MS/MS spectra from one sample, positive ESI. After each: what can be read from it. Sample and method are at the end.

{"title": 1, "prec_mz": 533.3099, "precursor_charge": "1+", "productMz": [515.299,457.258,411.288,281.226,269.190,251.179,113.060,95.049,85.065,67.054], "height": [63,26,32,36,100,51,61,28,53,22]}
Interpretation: The ion is C30H45O8+. Estimated probability 0.98. RT = 320 s.
Peak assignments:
67.054 = C5H7+
85.065 = C5H9O+
95.049 = C6H7O+
113.060 = C6H9O2+
251.179 = C19H23+
269.190 = C19H25O+
281.226 = C21H29+
411.288 = C27H39O3+
457.258 = C27H37O6+ loss of C3H8O2
515.299 = C30H43O7+ loss of H2O

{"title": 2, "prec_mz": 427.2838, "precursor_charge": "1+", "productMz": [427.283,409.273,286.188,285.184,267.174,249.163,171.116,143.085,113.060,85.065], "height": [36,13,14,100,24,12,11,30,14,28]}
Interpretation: The ion is C27H39O4+. Estimated probability 1.00. RT = 322 s.
Peak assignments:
85.065 = C5H9O+
113.060 = C6H9O2+
143.085 = C11H11+
171.116 = C13H15+
249.163 = C19H21+
267.174 = C19H23O+
285.184 = C19H25O2+
409.273 = C27H37O3+ loss of H2O
427.283 = precursor

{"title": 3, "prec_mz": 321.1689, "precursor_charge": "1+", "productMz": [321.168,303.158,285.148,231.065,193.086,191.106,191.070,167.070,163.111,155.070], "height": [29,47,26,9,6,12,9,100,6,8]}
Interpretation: Likely formula C18H24O5 ([M+H]+, ion C18H25O5+). Estimated probability 0.82. RT = 321 s.
Peak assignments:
155.070 = C8H11O3+
163.111 = C11H15O+
167.070 = C9H11O3+
191.070 = C11H11O3+
191.106 = C12H15O2+
193.086 = C11H13O3+
285.148 = C18H21O3+ loss of 2 H2O
303.158 = C18H23O4+ loss of H2O
321.168 = precursor

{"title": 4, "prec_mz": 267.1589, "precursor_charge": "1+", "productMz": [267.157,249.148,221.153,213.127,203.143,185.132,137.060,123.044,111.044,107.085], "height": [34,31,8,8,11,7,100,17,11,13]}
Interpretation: The ion is C15H23O4+. Estimated probability 1.00. RT = 319 s.
Peak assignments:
107.085 = C8H11+
111.044 = C6H7O2+
123.044 = C7H7O2+
137.060 = C8H9O2+
185.132 = C14H17+ loss of CH6O4
203.143 = C14H19O+ loss of CH2O2 + H2O
213.127 = C15H17O+ loss of 3 H2O
221.153 = C14H21O2+ loss of CH2O2
249.148 = C15H21O3+ loss of H2O
267.157 = precursor

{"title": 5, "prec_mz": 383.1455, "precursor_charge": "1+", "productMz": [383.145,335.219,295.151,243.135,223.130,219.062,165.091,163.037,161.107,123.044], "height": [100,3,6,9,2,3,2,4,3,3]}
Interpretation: Likely formula C20H24O6 ([M+Na]+, ion C20H24NaO6+). Estimated probability 0.94. RT = 322 s.
Peak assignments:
123.044 = C7H7O2+
163.037 = C7H8NaO3+
165.091 = C10H13O2+
219.062 = C10H12NaO4+
243.135 = C14H20NaO2+
383.145 = precursor

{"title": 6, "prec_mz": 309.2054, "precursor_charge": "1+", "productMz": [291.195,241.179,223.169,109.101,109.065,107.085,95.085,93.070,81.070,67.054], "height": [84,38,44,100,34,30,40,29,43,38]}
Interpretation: The ion is C18H29O4+. Estimated probability 1.00. RT = 317 s.
Peak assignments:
67.054 = C5H7+
81.070 = C6H9+
93.070 = C7H9+
95.085 = C7H11+
107.085 = C8H11+
109.065 = C7H9O+
109.101 = C8H13+
223.169 = C14H23O2+ loss of C4H6O2
241.179 = C14H25O3+ loss of C4H4O
291.195 = C18H27O3+ loss of H2O

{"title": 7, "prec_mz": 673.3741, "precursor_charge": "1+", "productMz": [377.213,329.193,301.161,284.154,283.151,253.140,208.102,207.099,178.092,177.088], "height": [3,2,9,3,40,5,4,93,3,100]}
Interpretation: Not annotated. RT = 320 s

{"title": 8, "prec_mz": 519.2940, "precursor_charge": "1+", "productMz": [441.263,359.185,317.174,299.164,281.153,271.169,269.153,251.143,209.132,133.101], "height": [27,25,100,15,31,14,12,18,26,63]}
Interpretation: The ion is C29H43O8+. Class: Steroids and steroid derivatives. Estimated probability 0.99. RT = 321 s.
Peak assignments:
133.101 = C10H13+
209.132 = C16H17+
251.143 = C18H19O+
269.153 = C18H21O2+
271.169 = C18H23O2+
281.153 = C19H21O2+
299.164 = C19H23O3+
317.174 = C19H25O4+
359.185 = C21H27O5+
441.263 = C27H37O5+ loss of C2H6O3

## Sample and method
Sample origin: Alternaria
MS platform: Q Exactive
Method: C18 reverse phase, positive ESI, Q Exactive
Time: 3 weeks
Extract: ethyl acetate
Material: fungal culture extract
Project: Chemical and Genetic Fungal Diversity
Accession: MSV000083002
